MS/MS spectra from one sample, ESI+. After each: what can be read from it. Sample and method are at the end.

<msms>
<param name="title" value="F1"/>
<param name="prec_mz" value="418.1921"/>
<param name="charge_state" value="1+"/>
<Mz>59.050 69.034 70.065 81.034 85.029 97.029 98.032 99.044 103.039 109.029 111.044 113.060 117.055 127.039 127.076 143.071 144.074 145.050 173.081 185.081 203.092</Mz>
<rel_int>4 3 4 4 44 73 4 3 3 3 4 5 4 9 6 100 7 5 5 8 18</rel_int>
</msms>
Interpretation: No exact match. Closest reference: Palatinose, OCC1OC(OCC2OC(O)(CO)C(O)C2O)C(O)C(O)C1O ([M+NH4]+ 360.1500), shifted by +58.0419 (+C3H6O). Formula C15H28O12, [M+NH4]+. The formula is firmer than the structure. tR 0.3 min.
Peak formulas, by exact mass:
69.034 C4H5O+
81.034 C5H5O+
85.029 C4H5O2+
97.029 C5H5O2+
99.044 C5H7O2+
103.039 C4H7O3+
109.029 C6H5O2+
113.060 C6H9O2+
127.039 C6H7O3+
127.076 C7H11O2+
143.071 C7H11O3+
145.050 C6H9O4+
173.081 C8H13O4+
185.081 C9H13O4+
203.092 C9H15O5+

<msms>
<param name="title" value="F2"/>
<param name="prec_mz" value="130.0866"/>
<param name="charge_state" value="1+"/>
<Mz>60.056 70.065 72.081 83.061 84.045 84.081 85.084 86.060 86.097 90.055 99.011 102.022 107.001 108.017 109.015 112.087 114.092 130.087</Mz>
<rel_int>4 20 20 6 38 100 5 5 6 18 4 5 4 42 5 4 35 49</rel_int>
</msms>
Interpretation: C6H12NO2+; most likely C6H11NO2 as [M+H]+. No structure assigned. tR 0.3 min.
Candidates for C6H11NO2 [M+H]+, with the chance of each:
Pipecolic acid, O=C(O)C1CCCCN1, p=8%
2-iminohexanoic acid, CCCCC(=N)C(=O)O, p=4%
other, p=88%
Peak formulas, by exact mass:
70.065 C4H8N+ loss of C2H4O2
72.081 C4H10N+ loss of C2H2O2
84.045 C4H6NO+ loss of C2H6O
84.081 C5H10N+ loss of CH2O2
86.060 C4H8NO+ loss of C2H4O
86.097 C5H12N+ loss of CO2
90.055 C3H8NO2+ loss of C3H4
130.087 C6H12NO2+ (precursor)

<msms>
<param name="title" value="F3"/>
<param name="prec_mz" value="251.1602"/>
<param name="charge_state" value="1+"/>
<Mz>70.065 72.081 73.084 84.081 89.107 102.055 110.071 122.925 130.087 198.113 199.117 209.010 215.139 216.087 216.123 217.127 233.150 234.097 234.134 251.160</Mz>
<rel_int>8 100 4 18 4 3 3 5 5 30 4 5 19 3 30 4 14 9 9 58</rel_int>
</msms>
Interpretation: C10H23N2O5+; most likely C10H22N2O5 as [M+H]+. No structure assigned. Likely class: Organooxygen compounds. tR 0.2 min.
Candidates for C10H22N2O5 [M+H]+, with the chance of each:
NCCCCNCC(=O)C(O)C(O)C(O)CO (in silico), p=5%
NCCCCNC1C(O)OC(CO)C(O)C1O (in silico), p=4%
NCCCCNCC1(O)OC(CO)C(O)C1O (in silico), p=4%
NCCCCNC(C=O)C(O)C(O)C(O)CO (in silico), p=3%
other, p=84%
Peak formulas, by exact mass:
70.065 C4H8N+ loss of C6H15NO5
72.081 C4H10N+ loss of C6H13NO5
84.081 C5H10N+ loss of C5H13NO5
89.107 C4H13N2+ loss of C6H10O5
130.087 C6H12NO2+ loss of C4H11NO3
198.113 C10H16NO3+ loss of 2 H2O + NH3
215.139 C10H19N2O3+ loss of 2 H2O
216.123 C10H18NO4+ loss of H2O + NH3
233.150 C10H21N2O4+ loss of H2O
234.134 C10H20NO5+ loss of NH3
251.160 C10H23N2O5+ (precursor)

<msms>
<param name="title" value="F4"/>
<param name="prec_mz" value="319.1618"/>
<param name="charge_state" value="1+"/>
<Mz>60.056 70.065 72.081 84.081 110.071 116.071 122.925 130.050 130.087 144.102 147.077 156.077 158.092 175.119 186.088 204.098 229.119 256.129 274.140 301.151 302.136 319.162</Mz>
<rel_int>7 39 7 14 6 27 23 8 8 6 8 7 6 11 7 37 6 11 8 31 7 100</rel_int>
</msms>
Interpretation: C12H23N4O6+; most likely C12H22N4O6 as [M+H]+. No structure assigned. Likely class: Carboxylic acids and derivatives. tR 0.3 min.
Candidates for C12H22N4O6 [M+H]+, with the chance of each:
N=C(NCCCC(N)C(=O)O)NC(CCCC(=O)O)C(=O)O, p=16%
Imidazolone A, NC(CCCN=C1NC(=O)C(CC(O)C(O)CO)N1)C(=O)O, p=7%
N=C1NC(=O)C(CC(O)C(O)CO)N1CCCC(N)C(=O)O, p=4%
other, p=73%
Peak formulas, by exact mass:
70.065 C4H8N+
72.081 C4H10N+
84.081 C5H10N+
110.071 C5H8N3+
116.071 C5H10NO2+
130.050 C5H8NO3+ loss of C7H15N3O3
130.087 C6H12NO2+ loss of C6H11N3O4
144.102 C7H14NO2+ loss of C5H9N3O4
147.077 C5H11N2O3+ loss of C7H12N2O3
156.077 C6H10N3O2+ loss of C6H13NO4
158.092 C6H12N3O2+ loss of C6H11NO4
175.119 C6H15N4O2+ loss of C6H8O4
186.088 C7H12N3O3+ loss of C5H11NO3
204.098 C7H14N3O4+ loss of C5H9NO2
229.119 C10H17N2O4+ loss of C2H6N2O2
256.129 C11H18N3O4+ loss of CH5NO2
274.140 C11H20N3O5+ loss of CH3NO
301.151 C12H21N4O5+ loss of H2O
302.136 C12H20N3O6+ loss of NH3
319.162 C12H23N4O6+ (precursor)

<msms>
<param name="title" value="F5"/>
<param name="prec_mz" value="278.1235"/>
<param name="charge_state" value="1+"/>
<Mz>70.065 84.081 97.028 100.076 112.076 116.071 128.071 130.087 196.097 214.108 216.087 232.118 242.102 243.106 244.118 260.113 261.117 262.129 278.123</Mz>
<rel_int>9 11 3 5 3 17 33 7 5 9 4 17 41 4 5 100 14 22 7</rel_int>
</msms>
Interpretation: C11H20NO7+; most likely C11H19NO7 as [M+H]+. No structure assigned. Likely class: Carboxylic acids and derivatives. tR 0.3 min.
Candidates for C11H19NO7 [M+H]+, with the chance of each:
N-(1-Deoxy-1-fructosyl)proline, O=C(O)C1CCCN1CC1(O)OC(CO)C(O)C1O, p=26%
O=C(O)C1CCCN1CC1(O)OCC(O)C(O)C1O, p=16%
O=C(OCC1OC(O)C(O)C(O)C1O)C1CCCN1, p=4%
O=CC(O)C(O)C(O)C(O)CN1CCCC1C(=O)O (in silico), p=4%
other, p=50%
Peak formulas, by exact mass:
70.065 C4H8N+
84.081 C5H10N+ loss of C6H10O7
100.076 C5H10NO+ loss of C6H10O6
116.071 C5H10NO2+ loss of C6H10O5
128.071 C6H10NO2+ loss of C5H10O5
130.087 C6H12NO2+ loss of C5H8O5
196.097 C10H14NO3+ loss of CH6O4
214.108 C10H16NO4+ loss of CH2O2 + H2O
216.087 C9H14NO5+ loss of C2H6O2
232.118 C10H18NO5+ loss of CH2O2
242.102 C11H16NO5+ loss of 2 H2O
260.113 C11H18NO6+ loss of H2O
278.123 C11H20NO7+ (precursor)
